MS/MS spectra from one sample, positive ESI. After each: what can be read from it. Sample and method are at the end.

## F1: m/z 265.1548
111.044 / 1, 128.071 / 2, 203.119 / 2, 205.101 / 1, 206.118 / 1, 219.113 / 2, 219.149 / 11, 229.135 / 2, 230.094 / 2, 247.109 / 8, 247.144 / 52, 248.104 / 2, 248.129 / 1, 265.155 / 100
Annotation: The ion is C14H21N2O3+. (p = 1.00). Observed at 3.1 min.
Fragment ions: 265.155: precursor; 247.144: C14H19N2O2+ (H2O lost); 219.149: C13H19N2O+ (CH2O2 lost); 203.119: C12H15N2O+ (C2H6O2 lost)

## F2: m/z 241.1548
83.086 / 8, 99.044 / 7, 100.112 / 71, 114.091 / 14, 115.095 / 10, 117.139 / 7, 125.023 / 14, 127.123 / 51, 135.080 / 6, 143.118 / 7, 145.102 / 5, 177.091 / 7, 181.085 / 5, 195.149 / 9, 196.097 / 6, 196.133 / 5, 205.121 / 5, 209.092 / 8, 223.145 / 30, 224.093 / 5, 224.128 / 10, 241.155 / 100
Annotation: The ion is C12H21N2O3+. (p = 0.99). Observed at 3.1 min.
Fragment ions: 241.155: precursor; 224.128: C12H18NO3+ (NH3 lost); 223.145: C12H19N2O2+ (H2O lost); 196.133: C11H18NO2+ (CH3NO lost); 196.097: C10H14NO3+ (C2H7N lost); 195.149: C11H19N2O+ (CH2O2 lost); 181.085: C10H13O3+ (C2H8N2 lost); 177.091: C11H13O2+ (CH8N2O lost); 145.102: C11H13+ (CH8N2O3 lost); 143.118: C7H15N2O+ (C5H6O2 lost); 135.080: C9H11O+; 127.123: C7H15N2+; 125.023: C6H5O3+; 117.139: C6H17N2+; 114.091: C6H12NO+; 100.112: C6H14N+; 99.044: C5H7O2+; 83.086: C6H11+

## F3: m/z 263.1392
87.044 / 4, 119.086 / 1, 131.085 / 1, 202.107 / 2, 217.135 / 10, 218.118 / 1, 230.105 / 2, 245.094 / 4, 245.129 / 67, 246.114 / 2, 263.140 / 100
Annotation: The ion is C14H19N2O3+. (p = 1.00). Observed at 3.1 min.
Fragment ions: 263.140: precursor; 245.129: C14H17N2O2+ (H2O lost); 87.044: C4H7O2+

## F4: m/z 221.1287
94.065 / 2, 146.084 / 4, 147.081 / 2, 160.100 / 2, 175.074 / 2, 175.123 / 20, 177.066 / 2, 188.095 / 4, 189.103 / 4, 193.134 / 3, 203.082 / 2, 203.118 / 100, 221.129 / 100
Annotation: Likely formula C12H16N2O2 ([M+H]+, ion C12H17N2O2+). (p = 0.75). Observed at 3.1 min.
Fragment ions: 221.129: precursor; 203.118: C12H15N2O+ (H2O lost); 189.103: C11H13N2O+ (CH4O lost); 175.123: C11H15N2+ (CH2O2 lost)

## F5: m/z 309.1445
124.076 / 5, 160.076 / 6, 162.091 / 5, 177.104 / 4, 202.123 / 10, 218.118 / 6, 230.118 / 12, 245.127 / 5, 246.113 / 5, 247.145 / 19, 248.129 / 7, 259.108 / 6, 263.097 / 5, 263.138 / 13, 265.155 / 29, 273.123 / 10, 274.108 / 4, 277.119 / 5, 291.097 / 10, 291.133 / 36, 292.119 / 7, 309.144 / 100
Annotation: The ion is C15H21N2O5+. (p = 1.00). Observed at 3.1 min.
Fragment ions: 309.144: precursor; 292.119: C15H18NO5+ (NH3 lost); 291.133: C15H19N2O4+ (H2O lost); 277.119: C14H17N2O4+ (CH4O lost); 274.108: C15H16NO4+ (H2O + NH3 lost); 273.123: C15H17N2O3+ (2 H2O lost); 265.155: C14H21N2O3+ (CO2 lost); 263.138: C14H19N2O3+ (CH2O2 lost); 259.108: C14H15N2O3+ (CH6O2 lost); 248.129: C14H18NO3+ (CH3NO2 lost); 247.145: C14H19N2O2+ (CH2O3 lost); 246.113: C14H16NO3+ (CH5NO2 lost); 230.118: C14H16NO2+ (CH5NO3 lost); 218.118: C13H16NO2+ (C2H5NO3 lost); 202.123: C13H16NO+; 162.091: C10H12NO+; 160.076: C10H10NO+; 124.076: C7H10NO+

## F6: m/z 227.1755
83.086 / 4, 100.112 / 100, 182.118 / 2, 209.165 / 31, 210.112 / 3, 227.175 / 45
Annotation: The ion is C12H23N2O2+. (p = 1.00). Observed at 3.1 min.
Fragment ions: 227.175: precursor; 209.165: C12H21N2O+ (H2O lost); 100.112: C6H14N+

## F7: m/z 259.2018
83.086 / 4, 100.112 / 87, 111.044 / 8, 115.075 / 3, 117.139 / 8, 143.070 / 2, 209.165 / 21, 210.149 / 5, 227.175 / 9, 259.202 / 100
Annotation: Likely formula C13H26N2O3 ([M+H]+, ion C13H27N2O3+). Likely class: Fatty Acyls. (p = 0.99). Observed at 3.2 min.
Fragment ions: 259.202: precursor; 227.175: C12H23N2O2+ (CH4O lost); 210.149: C12H20NO2+ (CH7NO lost); 209.165: C12H21N2O+ (CH6O2 lost); 117.139: C6H17N2+; 111.044: C6H7O2+; 100.112: C6H14N+; 83.086: C6H11+
Chance of each structure for C13H26N2O3 [M+H]+: 45% methyl 6-(6-aminohexylamino)-6-oxohexanoate, COC(=O)CCCCC(=O)NCCCCCCN; 18% 7-(6-aminohexylamino)-7-oxoheptanoic acid, NCCCCCCNC(=O)CCCCCC(=O)O; 37% none of these

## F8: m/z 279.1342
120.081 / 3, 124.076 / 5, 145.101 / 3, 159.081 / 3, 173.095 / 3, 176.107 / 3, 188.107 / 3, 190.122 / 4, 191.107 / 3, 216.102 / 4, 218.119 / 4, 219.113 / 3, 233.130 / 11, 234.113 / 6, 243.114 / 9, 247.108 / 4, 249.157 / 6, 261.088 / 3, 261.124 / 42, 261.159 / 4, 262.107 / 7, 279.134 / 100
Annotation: The ion is C14H19N2O4+. (p = 0.95). Observed at 3.2 min.
Fragment ions: 279.134: precursor; 262.107: C14H16NO4+ (NH3 lost); 261.124: C14H17N2O3+ (H2O lost); 247.108: C13H15N2O3+ (CH4O lost); 234.113: C13H16NO3+ (CH3NO lost); 219.113: C12H15N2O2+ (C2H4O2 lost); 218.119: C13H16NO2+ (CH3NO2 lost); 216.102: C13H14NO2+ (CH5NO2 lost); 191.107: C12H15O2+ (C2H4N2O2 lost); 190.122: C12H16NO+ (C2H3NO3 lost); 188.107: C12H14NO+ (C2H5NO3 lost); 176.107: C11H14NO+; 173.095: C12H13O+; 159.081: C11H11O+; 145.101: C11H13+; 124.076: C7H10NO+; 120.081: C8H10N+

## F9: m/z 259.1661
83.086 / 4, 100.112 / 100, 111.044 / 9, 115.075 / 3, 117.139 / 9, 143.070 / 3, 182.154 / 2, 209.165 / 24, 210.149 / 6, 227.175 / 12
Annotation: The ion is C12H23N2O4+. (p = 0.99). Observed at 3.2 min.
Fragment ions: 117.139: C6H17N2+; 111.044: C6H7O2+; 100.112: C6H14N+; 83.086: C6H11+

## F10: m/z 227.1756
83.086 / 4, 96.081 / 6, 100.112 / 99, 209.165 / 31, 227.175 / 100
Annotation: The ion is C12H23N2O2+. (p = 1.00). Observed at 3.2 min.
Fragment ions: 227.175: precursor; 209.165: C12H21N2O+ (H2O lost); 100.112: C6H14N+; 96.081: C6H10N+; 83.086: C6H11+

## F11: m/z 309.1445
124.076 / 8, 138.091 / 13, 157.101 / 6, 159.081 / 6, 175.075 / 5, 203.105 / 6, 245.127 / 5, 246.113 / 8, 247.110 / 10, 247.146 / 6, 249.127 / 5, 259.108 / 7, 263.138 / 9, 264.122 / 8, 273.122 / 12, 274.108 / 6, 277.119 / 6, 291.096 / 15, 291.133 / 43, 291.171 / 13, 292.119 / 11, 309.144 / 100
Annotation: The ion is C15H21N2O5+. (p = 0.95). Observed at 3.2 min.
Fragment ions: 309.144: precursor; 292.119: C15H18NO5+ (NH3 lost); 291.133: C15H19N2O4+ (H2O lost); 277.119: C14H17N2O4+ (CH4O lost); 274.108: C15H16NO4+ (H2O + NH3 lost); 264.122: C14H18NO4+ (CH3NO lost); 259.108: C14H15N2O3+ (CH6O2 lost); 246.113: C14H16NO3+ (CH5NO2 lost); 175.075: C11H11O2+; 159.081: C11H11O+; 157.101: C12H13+; 138.091: C8H12NO+; 124.076: C7H10NO+

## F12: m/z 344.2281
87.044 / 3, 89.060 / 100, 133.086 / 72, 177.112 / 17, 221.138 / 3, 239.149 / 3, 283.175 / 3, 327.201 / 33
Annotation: Best structure, with high confidence: heptaethylene glycol, OCCOCCOCCOCCOCCOCCOCCO (C14H30O8, [M+NH4]+). Likely class: Organooxygen compounds. (p = 0.96). Observed at 3.3 min.
Fragment ions: 327.201: C14H31O8+ (NH3 lost); 177.112: C8H17O4+ (piece *CCOCCOCCOCCO); 133.086: C6H13O3+ (piece *CCOCCOCCO); 89.060: C4H9O2+ (piece *CCOCCO)
Chance of each structure for C14H30O8 [M+NH4]+: 96% heptaethylene glycol, OCCOCCOCCOCCOCCOCCOCCO; 4% none of these

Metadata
Source given for the study: environmental samples
Acquired on: Q Exactive
Study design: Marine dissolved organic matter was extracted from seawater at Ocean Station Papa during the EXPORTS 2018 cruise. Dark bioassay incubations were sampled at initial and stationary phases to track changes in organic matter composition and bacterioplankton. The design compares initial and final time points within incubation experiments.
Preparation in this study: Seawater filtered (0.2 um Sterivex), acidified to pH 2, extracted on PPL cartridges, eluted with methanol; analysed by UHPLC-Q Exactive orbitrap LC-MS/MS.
Run details: extract: PPL solid-phase extraction, methanol eluate; setting: dark incubation experiment; material: seawater dissolved organic matter extract
Project: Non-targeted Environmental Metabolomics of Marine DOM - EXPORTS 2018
